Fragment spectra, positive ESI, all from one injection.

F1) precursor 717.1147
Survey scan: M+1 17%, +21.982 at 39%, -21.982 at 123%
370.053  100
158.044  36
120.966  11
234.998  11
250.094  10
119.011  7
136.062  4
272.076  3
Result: Ion formula C20H28N10NaO14P2+; adduct and structure open. Class: Purine nucleotides. Confidence 0.98. Elutes at 513 s. CE 35.
Fragment ions: 136.062 C5H6N5+; 119.011 C5H4NaO2+

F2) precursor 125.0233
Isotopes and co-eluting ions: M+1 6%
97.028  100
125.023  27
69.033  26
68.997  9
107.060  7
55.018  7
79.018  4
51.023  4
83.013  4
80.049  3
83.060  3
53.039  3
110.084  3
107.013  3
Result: Ion formula C6H5O3+; adduct and structure open. May be an in-source fragment. Confidence 1.00. Elutes at 542 s. CE 35.
Fragment ions: 125.023 C6H5O3+ (precursor); 97.028 C5H5O2+ (CO lost); 79.018 C5H3O+ (CH2O2 lost); 69.033 C4H5O+ (C2O2 lost); 68.997 C3HO2+ (C3H4O lost); 55.018 C3H3O+ (C3H2O2 lost); 51.023 C4H3+ (C2H2O3 lost)

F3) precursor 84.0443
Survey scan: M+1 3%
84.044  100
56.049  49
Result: Ion formula C4H6NO+; adduct and structure open. May be an in-source fragment. Confidence 0.95. Elutes at 522 s. CE 35.
Fragment ions: 84.044 C4H6NO+ (precursor); 56.049 C3H6N+ (CO lost)

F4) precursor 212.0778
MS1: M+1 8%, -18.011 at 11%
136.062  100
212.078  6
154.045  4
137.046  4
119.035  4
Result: Ion C7H10N5O3+, likely [M+H]+ of C7H9N5O3; structure open. Class: Imidazopyrimidines. Confidence 0.97. Elutes at 513 s. CE 35.
Chance of each structure for C7H9N5O3 [M+H]+: 2-(6-aminopurin-9-yl)ethane-1,1,2-triol, Nc1ncnc2c1ncn2C(O)C(O)O, p=33%; Nc1ncnc2c1ncn2C(O)(O)CO (in silico), p=7%; none of these, p=60%
Fragment ions: 212.078 C7H10N5O3+ (precursor); 136.062 C5H6N5+ (C2H4O3 lost)

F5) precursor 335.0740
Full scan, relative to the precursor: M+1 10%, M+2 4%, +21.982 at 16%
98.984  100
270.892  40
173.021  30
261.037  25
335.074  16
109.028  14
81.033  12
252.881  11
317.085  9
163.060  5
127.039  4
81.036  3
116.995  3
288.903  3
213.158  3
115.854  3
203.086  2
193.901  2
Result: Ion C9H20O11P+, likely [M+H]+ of C9H19O11P; structure open. Class: Glycerophospholipids. Confidence 0.96. Elutes at 547 s. CE 35.
Chance of each structure for C9H19O11P [M+H]+: Glycerylphosphoinositol, O=P(O)(OCC(O)CO)OC1C(O)C(O)C(O)C(O)C1O, p=39%; O=P(O)(OCC(O)CO)OC1OC(CO)C(O)C(O)C1O, p=4%; O=P(O)(OC(CO)CO)OC1C(O)C(O)C(O)C(O)C1O (in silico), p=3%; none of these, p=54%
Fragment ions: 335.074 C9H20O11P+ (precursor); 261.037 C6H14O9P+ (C3H6O2 lost); 173.021 C3H10O6P+; 163.060 C6H11O5+; 109.028 C6H5O2+; 98.984 H4O4P+; 81.033 C5H5O+

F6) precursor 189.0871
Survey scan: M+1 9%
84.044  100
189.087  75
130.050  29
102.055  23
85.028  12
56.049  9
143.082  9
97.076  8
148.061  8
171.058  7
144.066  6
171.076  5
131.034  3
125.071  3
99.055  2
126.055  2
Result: Ion C7H13N2O4+, likely [M+H]+ of C7H12N2O4; structure open. Confidence 0.97. Elutes at 516 s. CE 35.
Chance of each structure for C7H12N2O4 [M+H]+: 2-(1-aminoethylideneamino)pentanedioic acid, CC(N)=NC(CCC(=O)O)C(=O)O, p=39%; 2-(ethyldiazenyl)pentanedioic acid, CCN=NC(CCC(=O)O)C(=O)O, p=6%; 2-(methyliminomethylamino)pentanedioic acid, CN=CNC(CCC(=O)O)C(=O)O, p=5%; none of these, p=50%
Fragment ions: 189.087 C7H13N2O4+ (precursor); 171.076 C7H11N2O3+ (H2O lost); 148.061 C5H10NO4+ (C2H3N lost); 144.066 C6H10NO3+ (CH3NO lost); 143.082 C6H11N2O2+ (CH2O2 lost); 130.050 C5H8NO3+ (C2H5NO lost); 102.055 C4H8NO2+ (C3H5NO2 lost); 97.076 C5H9N2+ (C2H4O4 lost); 85.028 C4H5O2+; 84.044 C4H6NO+; 56.049 C3H6N+

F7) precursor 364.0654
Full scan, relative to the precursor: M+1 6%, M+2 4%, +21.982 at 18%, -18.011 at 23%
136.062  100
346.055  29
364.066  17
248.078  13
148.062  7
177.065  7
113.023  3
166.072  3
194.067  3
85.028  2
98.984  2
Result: Ion C10H15N5O8P+, likely [M+H]+ of C10H14N5O8P; structure open. Confidence 0.94. Elutes at 512 s. CE 35.
Chance of each structure for C10H14N5O8P [M+H]+: Fosdenopterin, Nc1nc2c(c(=O)[nH]1)NC1C(N2)OC2COP(=O)(O)OC2C1(O)O, p=7%; Nc1ncnc2c1ncn2C1(O)OC(COP(=O)(O)O)C(O)C1O (in silico), p=3%; none of these, p=90%
Fragment ions: 364.066 C10H15N5O8P+ (precursor); 346.055 C10H13N5O7P+ (H2O lost); 148.062 C6H6N5+; 136.062 C5H6N5+

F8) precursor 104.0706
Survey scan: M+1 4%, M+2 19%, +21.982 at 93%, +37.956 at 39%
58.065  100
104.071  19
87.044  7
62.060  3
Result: Ion formula C4H10NO2+; adduct and structure open. Class: Carboxylic acids and derivatives. Confidence 1.00. Elutes at 535 s. CE 35.
Chance of each structure for C4H9NO2 [M+H]+: Dimethylglycine, CN(C)CC(=O)O, p=27%; 2-aminobutyric acid, CCC(N)C(=O)O, p=5%; N-Ethylglycine, CCNCC(=O)O, p=5%; none of these, p=63%
Fragment ions: 104.071 C4H10NO2+ (precursor); 87.044 C4H7O2+ (NH3 lost); 58.065 C3H8N+ (CH2O2 lost)

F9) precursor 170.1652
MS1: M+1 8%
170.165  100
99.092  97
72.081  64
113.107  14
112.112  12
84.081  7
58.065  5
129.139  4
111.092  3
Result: Ion C9H20N3+, likely [M+H]+ of C9H19N3; structure open. Confidence 0.87. Elutes at 512 s. CE 35.
Fragment ions: 170.165 C9H20N3+ (precursor); 113.107 C6H13N2+ (C3H7N lost); 112.112 C7H14N+ (C2H6N2 lost); 99.092 C5H11N2+ (C4H9N lost); 84.081 C5H10N+ (C4H10N2 lost); 72.081 C4H10N+ (C5H10N2 lost); 58.065 C3H8N+

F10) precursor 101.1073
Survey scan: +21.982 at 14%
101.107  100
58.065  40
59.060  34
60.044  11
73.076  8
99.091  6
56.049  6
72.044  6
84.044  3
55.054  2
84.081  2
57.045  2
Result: Ion C5H13N2+, likely [M+H]+ of C5H12N2; structure open. Confidence 1.00. Elutes at 653 s. CE 35.
Chance of each structure for C5H12N2 [M+H]+: N-Methylpiperazine, CN1CCNCC1, p=19%; 1,4-Diazacycloheptane, C1CNCCNC1, p=6%; none of these, p=75%
Fragment ions: 101.107 C5H13N2+ (precursor); 84.081 C5H10N+ (NH3 lost); 73.076 C3H9N2+ (C2H4 lost); 59.060 C2H7N2+ (C3H6 lost); 58.065 C3H8N+ (C2H5N lost); 56.049 C3H6N+ (C2H7N lost); 55.054 C4H7+ (CH6N2 lost)

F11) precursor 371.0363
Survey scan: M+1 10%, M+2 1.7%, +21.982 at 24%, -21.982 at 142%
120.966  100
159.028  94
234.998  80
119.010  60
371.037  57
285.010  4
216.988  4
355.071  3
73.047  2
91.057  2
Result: Level 2: Inosine-5'-monophosphate | C10H13N4O8P | [M+Na]+ | O=c1[nH]cnc2c1ncn2C1OC(COP(=O)(O)O)C(O)C1O Stereochemistry is not determined. Elutes at 522 s. CE 35.
Fragment ions: 371.037 C10H13N4NaO8P+ (precursor); 119.010 C5H4NaO2+

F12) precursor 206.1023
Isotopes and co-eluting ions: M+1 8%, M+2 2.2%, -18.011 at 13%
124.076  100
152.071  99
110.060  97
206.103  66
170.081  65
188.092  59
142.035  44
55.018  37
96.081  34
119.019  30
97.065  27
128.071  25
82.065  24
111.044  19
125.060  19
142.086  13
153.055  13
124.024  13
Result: Ion C8H16NO5+, likely [M+H]+ of C8H15NO5; structure open. Confidence 0.99. Elutes at 518 s. CE 35.
Chance of each structure for C8H15NO5 [M+H]+: NC(CCC(=O)O)C(O)CCC(=O)O (in silico), p=6%; 3-amino-4-hydroxyoctanedioic acid, NC(CC(=O)O)C(O)CCCC(=O)O, p=3%; NC(CCCC(=O)O)C(O)CC(=O)O (in silico), p=3%; none of these, p=88%
Fragment ions: 206.103 C8H16NO5+ (precursor); 188.092 C8H14NO4+ (H2O lost); 170.081 C8H12NO3+ (2 H2O lost); 153.055 C8H9O3+ (2 H2O + NH3 lost); 152.071 C8H10NO2+ (3 H2O lost); 142.086 C7H12NO2+ (CH2O2 + H2O lost); 128.071 C6H10NO2+ (C2H6O3 lost); 125.060 C7H9O2+ (CH7NO3 lost); 124.076 C7H10NO+ (CH6O4 lost); 124.024 C2H6NO5+ (C6H10 lost); 111.044 C6H7O2+ (C2H9NO3 lost); 110.060 C6H8NO+ (C2H8O4 lost); 97.065 C6H9O+; 96.081 C6H10N+; 82.065 C5H8N+; 55.018 C3H3O+

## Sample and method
Source: Homo sapiens
Acquired on: Thermo Orbitrap Fusion Lumos Tribrid
Clinical group: leukemia
Material: pre-infusion CD19 CAR-T cells
Method: HILIC positive mode
Run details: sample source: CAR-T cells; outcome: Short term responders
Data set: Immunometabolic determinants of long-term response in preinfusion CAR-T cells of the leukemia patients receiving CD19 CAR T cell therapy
